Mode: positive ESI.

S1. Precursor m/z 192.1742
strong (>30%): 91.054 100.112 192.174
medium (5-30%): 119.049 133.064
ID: Ion formula C13H22N+; adduct and structure open. RT = 8.2 min

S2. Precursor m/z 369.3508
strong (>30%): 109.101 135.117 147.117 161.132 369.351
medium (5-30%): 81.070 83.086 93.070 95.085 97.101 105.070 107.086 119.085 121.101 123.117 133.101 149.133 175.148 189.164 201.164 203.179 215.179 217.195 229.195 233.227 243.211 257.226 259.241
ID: Main product ions: 161.132 C12H17+, 147.117 C11H15+. Ion formula C27H45+; adduct and structure open. Likely class: Steroids and steroid derivatives. RT = 8.3 min

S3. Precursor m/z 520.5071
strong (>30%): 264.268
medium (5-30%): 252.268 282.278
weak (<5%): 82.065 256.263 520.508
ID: Peaks explained: 282.278 C18H36NO+, 264.268 C18H34N+, 252.268 C17H34N+. Head-group and chain ions give ceramide: Cer 18:1;O2/16:0, C34H67NO3, [M+H-H2O]+. RT = 8.5 min

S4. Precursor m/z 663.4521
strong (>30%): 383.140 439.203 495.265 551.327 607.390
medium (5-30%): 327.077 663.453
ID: Peaks explained: 495.265 C30H40O4P+, 439.203 C26H32O4P+. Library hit: Tris(2,4-di-tert-butylphenyl)phosphate; C42H63O4P; [M+H]+; CC(C)(C)c1ccc(OP(=O)(Oc2ccc(C(C)(C)C)cc2C(C)(C)C)Oc2ccc(C(C)(C)C)cc2C(C)(C)C)c(C(C)(C)C)c1. RT = 8.6 min

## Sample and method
Organism: Homo sapiens
MS platform: Q Exactive
Extract: methanol-water (1:1)
Clinical group: no disease reported
Method: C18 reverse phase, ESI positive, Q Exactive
Material: tooth powder
Title: phase2 1000 teeth
MassIVE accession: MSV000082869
